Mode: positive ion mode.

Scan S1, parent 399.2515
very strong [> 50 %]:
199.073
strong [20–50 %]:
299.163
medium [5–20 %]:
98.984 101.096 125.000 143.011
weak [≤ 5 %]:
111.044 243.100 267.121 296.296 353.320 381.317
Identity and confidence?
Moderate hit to Tri(butoxyethyl)phosphate, CCCCOCCOP(=O)(OCCOCCCC)OCCOCCCC; C18H39O7P as [M+H]+. The formula is firmer than the structure. tR 1394 s.
Peak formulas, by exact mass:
299.163: C12H28O6P+
243.100: C8H20O6P+
199.073: C6H16O5P+
143.011: C2H8O5P+
125.000: C2H6O4P+
101.096: C6H13O+
98.984: H4O4P+

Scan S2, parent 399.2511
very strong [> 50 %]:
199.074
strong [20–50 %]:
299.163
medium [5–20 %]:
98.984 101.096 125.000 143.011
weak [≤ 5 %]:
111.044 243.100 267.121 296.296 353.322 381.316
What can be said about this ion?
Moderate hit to Tri(butoxyethyl)phosphate, CCCCOCCOP(=O)(OCCOCCCC)OCCOCCCC; C18H39O7P as [M+H]+. The formula is firmer than the structure. tR 1402 s.
Peak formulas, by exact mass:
299.163: C12H28O6P+
243.100: C8H20O6P+
199.074: C6H16O5P+
143.011: C2H8O5P+
125.000: C2H6O4P+
101.096: C6H13O+
98.984: H4O4P+

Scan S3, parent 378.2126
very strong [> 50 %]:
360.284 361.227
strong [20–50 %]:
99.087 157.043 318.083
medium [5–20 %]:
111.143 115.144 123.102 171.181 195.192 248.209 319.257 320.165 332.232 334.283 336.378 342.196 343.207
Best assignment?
Unassigned. tR 1410 s.

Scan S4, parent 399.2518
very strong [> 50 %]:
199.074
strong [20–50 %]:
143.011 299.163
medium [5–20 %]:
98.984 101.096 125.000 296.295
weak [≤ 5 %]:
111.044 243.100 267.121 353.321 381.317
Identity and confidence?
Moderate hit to Tri(butoxyethyl)phosphate, CCCCOCCOP(=O)(OCCOCCCC)OCCOCCCC; C18H39O7P as [M+H]+. The formula is firmer than the structure. tR 1418 s.
Peak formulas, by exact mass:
299.163: C12H28O6P+
243.100: C8H20O6P+
199.074: C6H16O5P+
143.011: C2H8O5P+
125.000: C2H6O4P+
101.096: C6H13O+
98.984: H4O4P+

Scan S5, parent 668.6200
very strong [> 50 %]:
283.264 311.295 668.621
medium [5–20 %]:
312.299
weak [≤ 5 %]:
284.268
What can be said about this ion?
Tentative composition C41H82NO5+. tR 1419 s.
Peak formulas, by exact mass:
668.621: C41H82NO5+ precursor
311.295: C20H39O2+
283.264: C18H35O2+

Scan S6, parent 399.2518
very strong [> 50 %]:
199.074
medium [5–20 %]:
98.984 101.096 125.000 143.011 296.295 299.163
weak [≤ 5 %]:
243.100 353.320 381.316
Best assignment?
[M+H]+ of C18H39O7P. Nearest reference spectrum Tri(butoxyethyl)phosphate, CCCCOCCOP(=O)(OCCOCCCC)OCCOCCCC; the fit is partial, so an isomer is as likely. tR 1428 s.
Peak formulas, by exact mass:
299.163: C12H28O6P+
243.100: C8H20O6P+
199.074: C6H16O5P+
143.011: C2H8O5P+
125.000: C2H6O4P+
101.096: C6H13O+
98.984: H4O4P+

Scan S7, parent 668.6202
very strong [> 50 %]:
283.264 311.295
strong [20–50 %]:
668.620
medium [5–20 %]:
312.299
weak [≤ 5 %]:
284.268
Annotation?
Tentative composition C41H82NO5+. tR 1431 s.
Peak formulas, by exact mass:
668.620: C41H82NO5+ precursor
311.295: C20H39O2+
283.264: C18H35O2+

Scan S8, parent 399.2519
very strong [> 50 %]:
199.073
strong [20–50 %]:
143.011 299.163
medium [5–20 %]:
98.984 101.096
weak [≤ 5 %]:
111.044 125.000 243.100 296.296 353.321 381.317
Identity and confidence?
Tentative: Tri(butoxyethyl)phosphate (C18H39O7P, [M+H]+), CCCCOCCOP(=O)(OCCOCCCC)OCCOCCCC, or a close isomer. tR 1436 s.
Peak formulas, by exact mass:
299.163: C12H28O6P+
243.100: C8H20O6P+
199.073: C6H16O5P+
143.011: C2H8O5P+
125.000: C2H6O4P+
101.096: C6H13O+
98.984: H4O4P+

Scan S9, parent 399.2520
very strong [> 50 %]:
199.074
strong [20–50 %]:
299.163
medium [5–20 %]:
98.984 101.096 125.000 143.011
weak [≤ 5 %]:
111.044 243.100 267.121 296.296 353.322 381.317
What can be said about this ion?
[M+H]+ of C18H39O7P. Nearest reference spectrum Tri(butoxyethyl)phosphate, P(=O)(OCCOCCCC)(OCCOCCCC)OCCOCCCC; the fit is partial, so an isomer is as likely. tR 1445 s.
Peak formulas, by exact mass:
299.163: C12H28O6P+
243.100: C8H20O6P+
199.074: C6H16O5P+
143.011: C2H8O5P+
125.000: C2H6O4P+
101.096: C6H13O+
98.984: H4O4P+

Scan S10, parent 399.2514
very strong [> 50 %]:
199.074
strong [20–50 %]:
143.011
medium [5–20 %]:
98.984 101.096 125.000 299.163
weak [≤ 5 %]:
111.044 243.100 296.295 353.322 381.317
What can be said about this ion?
Formula C18H39O7P, ion [M+H]+. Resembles Tri(butoxyethyl)phosphate (O(CCOCCCC)P(=O)(OCCOCCCC)OCCOCCCC) but not peak for peak; possibly an isomer. tR 1453 s.
Peak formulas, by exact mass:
299.163: C12H28O6P+
243.100: C8H20O6P+
199.074: C6H16O5P+
143.011: C2H8O5P+
125.000: C2H6O4P+

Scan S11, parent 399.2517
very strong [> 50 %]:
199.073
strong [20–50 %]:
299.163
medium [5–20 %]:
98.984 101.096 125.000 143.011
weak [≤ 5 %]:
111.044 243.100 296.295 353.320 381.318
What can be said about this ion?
Tentative: Tri(butoxyethyl)phosphate (C18H39O7P, [M+H]+), CCCCOCCOP(=O)(OCCOCCCC)OCCOCCCC, or a close isomer. tR 1462 s.
Peak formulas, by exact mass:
299.163: C12H28O6P+
243.100: C8H20O6P+
199.073: C6H16O5P+
143.011: C2H8O5P+
125.000: C2H6O4P+
101.096: C6H13O+
98.984: H4O4P+

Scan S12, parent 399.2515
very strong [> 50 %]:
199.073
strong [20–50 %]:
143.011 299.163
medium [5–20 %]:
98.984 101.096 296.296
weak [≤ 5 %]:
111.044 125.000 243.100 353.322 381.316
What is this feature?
[M+H]+ of C18H39O7P. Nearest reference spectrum Tri(butoxyethyl)phosphate, C(C)CCOCCOP(=O)(OCCOCCCC)OCCOCCCC; the fit is partial, so an isomer is as likely. tR 1478 s.
Peak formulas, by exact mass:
299.163: C12H28O6P+
243.100: C8H20O6P+
199.073: C6H16O5P+
143.011: C2H8O5P+
125.000: C2H6O4P+
101.096: C6H13O+
98.984: H4O4P+

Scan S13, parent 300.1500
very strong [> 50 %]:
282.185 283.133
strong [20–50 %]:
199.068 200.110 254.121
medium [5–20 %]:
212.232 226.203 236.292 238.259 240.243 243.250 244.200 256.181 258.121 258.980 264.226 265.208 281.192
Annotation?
No annotation. tR 1488 s.

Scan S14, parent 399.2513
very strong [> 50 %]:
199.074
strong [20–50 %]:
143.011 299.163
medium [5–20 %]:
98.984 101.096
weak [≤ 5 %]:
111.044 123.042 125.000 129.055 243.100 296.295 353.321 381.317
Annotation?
Formula C18H39O7P, ion [M+H]+. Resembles Tri(butoxyethyl)phosphate (CCCCOCCOP(=O)(OCCOCCCC)OCCOCCCC) but not peak for peak; possibly an isomer. tR 1494 s.
Peak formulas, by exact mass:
299.163: C12H28O6P+
243.100: C8H20O6P+
199.074: C6H16O5P+
143.011: C2H8O5P+
125.000: C2H6O4P+
101.096: C6H13O+
98.984: H4O4P+

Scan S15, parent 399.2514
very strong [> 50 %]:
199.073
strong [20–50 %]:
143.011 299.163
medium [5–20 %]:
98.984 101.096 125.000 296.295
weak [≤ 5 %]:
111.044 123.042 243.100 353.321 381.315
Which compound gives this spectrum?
Formula C18H39O7P, ion [M+H]+. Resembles Tri(butoxyethyl)phosphate (CCCCOCCOP(=O)(OCCOCCCC)OCCOCCCC) but not peak for peak; possibly an isomer. tR 1504 s.
Peak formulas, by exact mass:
299.163: C12H28O6P+
243.100: C8H20O6P+
199.073: C6H16O5P+
143.011: C2H8O5P+
125.000: C2H6O4P+
101.096: C6H13O+
98.984: H4O4P+

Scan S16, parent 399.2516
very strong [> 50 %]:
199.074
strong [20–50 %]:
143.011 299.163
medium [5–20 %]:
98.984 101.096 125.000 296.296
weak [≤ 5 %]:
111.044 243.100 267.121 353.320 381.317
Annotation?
Formula C18H39O7P, ion [M+H]+. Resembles Tri(butoxyethyl)phosphate (CCCCOCCOP(=O)(OCCOCCCC)OCCOCCCC) but not peak for peak; possibly an isomer. tR 1517 s.
Peak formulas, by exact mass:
299.163: C12H28O6P+
243.100: C8H20O6P+
199.074: C6H16O5P+
143.011: C2H8O5P+
125.000: C2H6O4P+
101.096: C6H13O+
98.984: H4O4P+

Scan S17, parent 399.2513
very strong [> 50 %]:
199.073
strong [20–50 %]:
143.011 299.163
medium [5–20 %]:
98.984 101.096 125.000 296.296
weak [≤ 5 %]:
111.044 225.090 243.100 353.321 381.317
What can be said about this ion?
Tentative: Tri(butoxyethyl)phosphate (C18H39O7P, [M+H]+), CCCCOCCOP(=O)(OCCOCCCC)OCCOCCCC, or a close isomer. tR 1529 s.
Peak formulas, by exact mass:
299.163: C12H28O6P+
243.100: C8H20O6P+
225.090: C8H18O5P+
199.073: C6H16O5P+
143.011: C2H8O5P+
125.000: C2H6O4P+
101.096: C6H13O+
98.984: H4O4P+

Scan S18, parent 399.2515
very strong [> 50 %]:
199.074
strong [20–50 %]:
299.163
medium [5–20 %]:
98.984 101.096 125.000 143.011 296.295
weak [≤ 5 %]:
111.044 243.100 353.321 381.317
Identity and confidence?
C18H39O7P, [M+H]+: Tri(butoxyethyl)phosphate or an isomer (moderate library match). CCCCOCCOP(=O)(OCCOCCCC)OCCOCCCC. tR 1539 s.
Peak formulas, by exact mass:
299.163: C12H28O6P+
243.100: C8H20O6P+
199.074: C6H16O5P+
143.011: C2H8O5P+
125.000: C2H6O4P+
101.096: C6H13O+
98.984: H4O4P+

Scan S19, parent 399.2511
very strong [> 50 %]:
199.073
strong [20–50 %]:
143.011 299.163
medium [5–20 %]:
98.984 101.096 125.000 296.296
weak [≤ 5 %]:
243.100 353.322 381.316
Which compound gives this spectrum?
[M+H]+ of C18H39O7P. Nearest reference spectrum Tri(butoxyethyl)phosphate, CCCCOCCOP(=O)(OCCOCCCC)OCCOCCCC; the fit is partial, so an isomer is as likely. tR 1548 s.
Peak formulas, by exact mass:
299.163: C12H28O6P+
243.100: C8H20O6P+
199.073: C6H16O5P+
143.011: C2H8O5P+
125.000: C2H6O4P+
101.096: C6H13O+
98.984: H4O4P+

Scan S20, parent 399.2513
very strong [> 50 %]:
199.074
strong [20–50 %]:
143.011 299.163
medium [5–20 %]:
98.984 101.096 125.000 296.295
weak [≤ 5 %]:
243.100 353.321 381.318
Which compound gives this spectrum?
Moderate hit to Tri(butoxyethyl)phosphate, CCCCOCCOP(=O)(OCCOCCCC)OCCOCCCC; C18H39O7P as [M+H]+. The formula is firmer than the structure. tR 1558 s.
Peak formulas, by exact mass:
299.163: C12H28O6P+
243.100: C8H20O6P+
199.074: C6H16O5P+
143.011: C2H8O5P+
125.000: C2H6O4P+
101.096: C6H13O+
98.984: H4O4P+

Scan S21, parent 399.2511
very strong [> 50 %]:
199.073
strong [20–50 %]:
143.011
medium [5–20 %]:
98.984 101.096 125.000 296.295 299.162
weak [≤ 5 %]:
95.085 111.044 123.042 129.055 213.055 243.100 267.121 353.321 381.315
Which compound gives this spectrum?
Best structure, with high confidence: Tri(butoxyethyl)phosphate, CCCCOCCOP(=O)(OCCOCCCC)OCCOCCCC (C18H39O7P, [M+H]+). tR 1573 s.
Ranked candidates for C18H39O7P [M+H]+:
Tri(butoxyethyl)phosphate, CCCCOCCOP(=O)(OCCOCCCC)OCCOCCCC: 0.91
not listed: 0.09
Peak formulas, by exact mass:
299.162: C12H28O6P+ (*OP(=O)(OCCOCCCC)OCCOCCCC)
199.073: C6H16O5P+
143.011: C2H8O5P+
125.000: C2H6O4P+
101.096: C6H13O+ (*CCOCCCC)
98.984: H4O4P+

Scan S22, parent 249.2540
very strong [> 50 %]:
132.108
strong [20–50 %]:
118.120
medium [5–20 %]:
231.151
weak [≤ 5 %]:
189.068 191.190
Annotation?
Not annotated. tR 1577 s.

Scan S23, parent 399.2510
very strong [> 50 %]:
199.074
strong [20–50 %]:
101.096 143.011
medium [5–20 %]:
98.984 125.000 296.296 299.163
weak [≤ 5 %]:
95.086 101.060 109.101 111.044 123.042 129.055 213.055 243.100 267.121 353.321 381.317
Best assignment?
C18H39O7P, [M+H]+: Tri(butoxyethyl)phosphate or an isomer (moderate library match). CCCCOCCOP(=O)(OCCOCCCC)OCCOCCCC. tR 1589 s.
Peak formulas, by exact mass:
299.163: C12H28O6P+
243.100: C8H20O6P+
199.074: C6H16O5P+
143.011: C2H8O5P+
125.000: C2H6O4P+

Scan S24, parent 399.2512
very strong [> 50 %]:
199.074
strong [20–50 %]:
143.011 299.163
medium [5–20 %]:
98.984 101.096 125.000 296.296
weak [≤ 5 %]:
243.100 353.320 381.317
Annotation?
Tentative: Tri(butoxyethyl)phosphate (C18H39O7P, [M+H]+), CCCCOCCOP(=O)(OCCOCCCC)OCCOCCCC, or a close isomer. tR 1599 s.
Peak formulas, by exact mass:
299.163: C12H28O6P+
243.100: C8H20O6P+
199.074: C6H16O5P+
143.011: C2H8O5P+
125.000: C2H6O4P+
101.096: C6H13O+
98.984: H4O4P+

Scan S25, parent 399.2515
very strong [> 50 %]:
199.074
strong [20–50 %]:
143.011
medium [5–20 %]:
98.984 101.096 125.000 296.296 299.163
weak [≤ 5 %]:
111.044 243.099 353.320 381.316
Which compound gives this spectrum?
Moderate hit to Tri(butoxyethyl)phosphate, C(CCC)OCCOP(=O)(OCCOCCCC)OCCOCCCC; C18H39O7P as [M+H]+. The formula is firmer than the structure. tR 1610 s.
Peak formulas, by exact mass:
299.163: C12H28O6P+
243.099: C8H20O6P+
199.074: C6H16O5P+
143.011: C2H8O5P+
125.000: C2H6O4P+

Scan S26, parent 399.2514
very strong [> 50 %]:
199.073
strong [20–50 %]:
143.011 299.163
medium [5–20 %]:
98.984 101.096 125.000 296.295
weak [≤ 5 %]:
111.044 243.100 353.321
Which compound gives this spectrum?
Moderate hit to Tri(butoxyethyl)phosphate, CCCCOCCOP(=O)(OCCOCCCC)OCCOCCCC; C18H39O7P as [M+H]+. The formula is firmer than the structure. tR 1620 s.
Peak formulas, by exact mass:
299.163: C12H28O6P+
243.100: C8H20O6P+
199.073: C6H16O5P+
143.011: C2H8O5P+
125.000: C2H6O4P+
101.096: C6H13O+
98.984: H4O4P+

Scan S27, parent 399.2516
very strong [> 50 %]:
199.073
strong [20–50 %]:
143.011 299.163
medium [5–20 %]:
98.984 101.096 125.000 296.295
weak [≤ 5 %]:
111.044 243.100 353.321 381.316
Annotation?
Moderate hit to Tri(butoxyethyl)phosphate, CCCCOCCOP(=O)(OCCOCCCC)OCCOCCCC; C18H39O7P as [M+H]+. The formula is firmer than the structure. tR 1630 s.
Peak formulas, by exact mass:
299.163: C12H28O6P+
243.100: C8H20O6P+
199.073: C6H16O5P+
143.011: C2H8O5P+
125.000: C2H6O4P+
101.096: C6H13O+
98.984: H4O4P+

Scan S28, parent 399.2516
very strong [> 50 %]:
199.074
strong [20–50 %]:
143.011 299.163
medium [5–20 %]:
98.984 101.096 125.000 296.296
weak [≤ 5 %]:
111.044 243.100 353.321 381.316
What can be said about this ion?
Formula C18H39O7P, ion [M+H]+. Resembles Tri(butoxyethyl)phosphate (C(C)CCOCCOP(=O)(OCCOCCCC)OCCOCCCC) but not peak for peak; possibly an isomer. tR 1640 s.
Peak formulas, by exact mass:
299.163: C12H28O6P+
243.100: C8H20O6P+
199.074: C6H16O5P+
143.011: C2H8O5P+
125.000: C2H6O4P+
101.096: C6H13O+
98.984: H4O4P+

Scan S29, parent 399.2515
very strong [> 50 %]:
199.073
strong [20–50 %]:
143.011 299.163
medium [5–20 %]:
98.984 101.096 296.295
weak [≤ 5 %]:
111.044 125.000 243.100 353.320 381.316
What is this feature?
Level 3: C18H39O7P | [M+H]+ | Tri(butoxyethyl)phosphate or isomer | CCCCOCCOP(=O)(OCCOCCCC)OCCOCCCC. tR 1653 s.
Peak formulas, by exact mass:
299.163: C12H28O6P+
243.100: C8H20O6P+
199.073: C6H16O5P+
143.011: C2H8O5P+
125.000: C2H6O4P+
101.096: C6H13O+
98.984: H4O4P+

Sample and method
Acquired on: LTQ Velos ETD
Run type: blank
Method: LC-MS/MS lipidomics, positive mode
Study: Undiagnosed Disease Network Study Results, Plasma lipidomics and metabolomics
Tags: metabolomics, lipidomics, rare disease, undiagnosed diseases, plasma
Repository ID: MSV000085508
